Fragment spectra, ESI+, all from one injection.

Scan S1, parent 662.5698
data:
  - [91.054, 45, "C7H7+"]
  - [95.085, 68, "C7H11+"]
  - [105.069, 45, "C8H9+"]
  - [109.101, 57, "C8H13+"]
  - [119.085, 87, "C9H11+"]
  - [121.101, 42, "C9H13+"]
  - [131.085, 47, "C10H11+"]
  - [133.101, 84, "C10H13+"]
  - [145.101, 43, "C11H13+"]
  - [147.116, 46, "C11H15+"]
  - [171.117, 69, "C13H15+"]
  - [175.148, 45, "C13H19+"]
  - [185.132, 41, "C14H17+"]
  - [189.164, 56, "C14H21+"]
  - [203.179, 234, "C15H23+"]
  - [269.226, 184, "C20H29+"]
  - [285.279, 48, "C18H37O2+"]
  - [287.236, 135, "C20H31O+"]
  - [341.304, 999, "C21H41O3+"]
  - [361.273, 159, "C23H37O3+"]
Result: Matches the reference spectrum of DG 18:0_20:4: C41H72O5, ion [M+NH4]+. Eluted at 61.5 min.

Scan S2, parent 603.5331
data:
  - [93.070, 59, "C7H9+"]
  - [95.085, 315, "C7H11+"]
  - [97.065, 15, "C6H9O+"]
  - [97.101, 188, "C7H13+"]
  - [99.080, 18, "C6H11O+"]
  - [107.085, 76, "C8H11+"]
  - [109.101, 230, "C8H13+"]
  - [111.080, 28, "C7H11O+"]
  - [111.117, 89, "C8H15+"]
  - [121.101, 252, "C9H13+"]
  - [123.117, 102, "C9H15+"]
  - [125.096, 21, "C8H13O+"]
  - [125.132, 18, "C9H17+"]
  - [135.117, 260, "C10H15+"]
  - [137.132, 49, "C10H17+"]
  - [139.112, 28, "C9H15O+"]
  - [149.132, 143, "C11H17+"]
  - [151.148, 49, "C11H19+"]
  - [153.127, 31, "C10H17O+"]
  - [163.148, 55, "C12H19+"]
  - [165.164, 50, "C12H21+"]
  - [177.164, 30, "C13H21+"]
  - [179.179, 13, "C13H23+"]
  - [191.179, 19, "C14H23+"]
  - [247.242, 133, "C18H31+"]
  - [252.269, 18]
  - [253.272, 14]
  - [264.268, 111]
  - [265.253, 279, "C18H33O+"]
  - [269.226, 15, "C20H29+"]
  - [282.279, 22]
  - [287.237, 32, "C20H31O+"]
  - [339.289, 31, "C21H39O3+"]
  - [529.497, 20, "C36H65O2+ (C3H6O2 lost)"]
  - [603.534, 999, "precursor"]
Result: C39H71O4+; most likely C39H72O5 as [M+H-H2O]+. No structure assigned. Likely class: Glycerolipids. Eluted at 61.5 min.

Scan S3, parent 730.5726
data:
  - [184.073, 258, "C5H15NO4P+"]
  - [339.289, 999, "C21H39O3+"]
  - [392.292, 162]
Result: Ion formula C41H81NO7P+; adduct and structure open. Eluted at 62.9 min.

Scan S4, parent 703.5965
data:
  - [184.051, 999, "C12H8O2+•"]
  - [339.362, 70, "C23H47O+"]
  - [364.352, 360]
  - [365.339, 341, "C24H45O2+"]
  - [390.463, 44]
  - [605.767, 46]
  - [643.835, 42]
  - [685.737, 274]
Result: Ion formula C43H79N2O5+; adduct and structure open. Another ion of the same compound would help confirm this. Eluted at 61.6 min.

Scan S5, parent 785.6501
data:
  - [184.074, 999, "C5H15NO4P+"]
  - [602.729, 41]
  - [661.711, 68]
  - [725.695, 247]
  - [726.708, 226]
  - [767.824, 110]
Result: SM 40:2;O2, C45H89N2O6P, [M+H]+; sphingomyelin by its class-specific fragments. Only the total of carbons and double bonds is known. Eluted at 61.6 min.

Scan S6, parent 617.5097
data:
  - [95.085, 45, "C7H11+"]
  - [97.101, 25, "C7H13+"]
  - [109.101, 34, "C8H13+"]
  - [121.101, 18, "C9H13+"]
  - [135.116, 13, "C10H15+"]
  - [257.247, 20, "C16H33O2+"]
  - [313.273, 289, "C19H37O3+"]
  - [335.255, 40]
  - [339.289, 251, "C21H39O3+"]
  - [361.272, 47, "C21H38NaO3+"]
  - [617.510, 999, "precursor"]
Result: Best ion formula, uncertain: C37H70NaO5+. Eluted at 61.1 min.

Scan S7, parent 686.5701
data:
  - [91.054, 42, "C7H7+"]
  - [93.070, 45, "C7H9+"]
  - [95.085, 91, "C7H11+"]
  - [109.101, 59, "C8H13+"]
  - [119.085, 48, "C9H11+"]
  - [121.101, 40, "C9H13+"]
  - [131.085, 77, "C10H11+"]
  - [133.101, 45, "C10H13+"]
  - [145.101, 44, "C11H13+"]
  - [159.117, 47, "C12H15+"]
  - [171.117, 52, "C13H15+"]
  - [227.179, 40, "C17H23+"]
  - [285.278, 65, "C18H37O2+"]
  - [293.226, 63, "C22H29+"]
  - [294.315, 151, "C20H40N+"]
  - [311.237, 68, "C22H31O+"]
  - [341.304, 999, "C21H41O3+"]
  - [343.016, 44]
  - [385.273, 184, "C25H37O3+"]
Result: Level 3: DG 18:0_22:6 | C43H72O5 | [M+NH4]+. Eluted at 61.0 min.

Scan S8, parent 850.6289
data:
  - [184.073, 999, "C5H15NO4P+"]
  - [185.077, 111]
  - [203.179, 52, "C15H23+"]
  - [349.346, 57, "C24H45O+"]
  - [423.383, 238, "C27H51O3+"]
  - [709.612, 322, "C47H81O4+"]
Result: Ion formula C49H89NO8P+; adduct and structure open. Eluted at 62.4 min.

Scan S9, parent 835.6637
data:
  - [146.982, 117, "C2H5NaO4P+"]
  - [184.073, 59]
  - [652.600, 999]
  - [776.593, 299, "C44H84NNaO6P+ (C3H9N lost)"]
  - [835.666, 45, "precursor"]
Result: C47H93N2NaO6P+; most likely C47H93N2O6P as [M+Na]+. No structure assigned. Eluted at 61.8 min.

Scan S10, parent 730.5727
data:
  - [294.315, 77, "C20H40N+"]
  - [339.289, 999, "C21H39O3+"]
  - [367.321, 147, "C23H43O3+"]
  - [392.292, 165]
Result: Ion formula C41H81NO7P+; adduct and structure open. Eluted at 60.7 min.

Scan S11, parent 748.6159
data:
  - [184.073, 999, "C5H15NO4P+"]
  - [185.077, 198]
  - [186.078, 78]
  - [748.612, 209, "precursor"]
Result: Lipid: PC O-34:0 (C42H86NO7P, [M+H]+). Eluted at 62.1 min.

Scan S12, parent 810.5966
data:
  - [146.982, 185, "C2H5NaO4P+"]
  - [184.073, 999]
  - [605.551, 85]
  - [627.532, 224]
  - [628.536, 48]
  - [751.525, 160, "C41H77NaO8P+ (C3H9N lost)"]
  - [810.598, 115, "precursor"]
Result: Ion formula C44H86NNaO8P+; adduct and structure open. Likely class: Glycerophospholipids. Eluted at 60.9 min.

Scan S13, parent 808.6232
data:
  - [95.085, 62, "C7H11+"]
  - [121.101, 57, "C9H13+"]
  - [146.982, 158]
  - [184.073, 999, "C5H15NO4P+"]
  - [294.315, 124, "C20H40N+"]
  - [392.292, 145]
  - [417.336, 677, "C27H45O3+"]
  - [603.534, 43, "C39H71O4+"]
  - [625.513, 68, "C34H74O7P+"]
  - [626.584, 336, "C42H76NO2+"]
  - [750.578, 89, "C44H81NO6P+ (C3H6O lost)"]
Result: Ion formula C47H87NO7P+; adduct and structure open. Eluted at 62.8 min.

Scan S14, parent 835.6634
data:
  - [146.982, 104, "C2H5NaO4P+"]
  - [184.073, 63]
  - [652.600, 999]
  - [653.609, 48]
  - [776.593, 381, "C44H84NNaO6P+ (C3H9N lost)"]
Result: C47H93N2NaO6P+; most likely C47H93N2O6P as [M+Na]+. No structure assigned. Eluted at 62.8 min.

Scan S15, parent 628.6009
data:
  - [250.253, 129, "C17H32N+"]
  - [252.268, 112, "C17H34N+"]
  - [262.253, 999, "C18H32N+"]
  - [263.256, 361]
  - [264.268, 927, "C18H34N+"]
  - [265.272, 341]
  - [280.263, 237, "C18H34NO+"]
  - [281.267, 78]
  - [282.279, 207, "C18H36NO+"]
  - [283.282, 74]
  - [610.592, 70, "C42H76NO+ (H2O lost)"]
  - [611.595, 53]
  - [628.602, 83, "precursor"]
Result: [M+H-H2O]+ of Cer 42:3;O2, C42H79NO3 (rule-based lipid annotation). Eluted at 61.9 min.

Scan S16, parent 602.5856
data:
  - [250.253, 112, "C17H32N+"]
  - [262.253, 999, "C18H32N+"]
  - [280.263, 196, "C18H34NO+"]
  - [602.587, 40, "precursor"]
Result: Ion formula C40H76NO2+; adduct and structure open. Eluted at 61.9 min.

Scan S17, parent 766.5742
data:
  - [184.073, 999, "C5H15NO4P+"]
Result: Ion formula C44H81NO7P+; adduct and structure open. Eluted at 62.2 min.

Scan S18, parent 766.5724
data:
  - [184.073, 999, "C5H15NO4P+"]
  - [252.268, 100, "C17H34N+"]
  - [264.269, 903, "C18H34N+"]
  - [282.279, 93, "C18H36NO+"]
  - [588.608, 41, "C40H78NO+"]
Result: Ion formula C44H81NO7P+; adduct and structure open. Eluted at 61.2 min.

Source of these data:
Species: Papio anubis
MS platform: LTQ Orbitrap Velos (Thermo Scientific)
Material: fetal cardiac tissue
Title: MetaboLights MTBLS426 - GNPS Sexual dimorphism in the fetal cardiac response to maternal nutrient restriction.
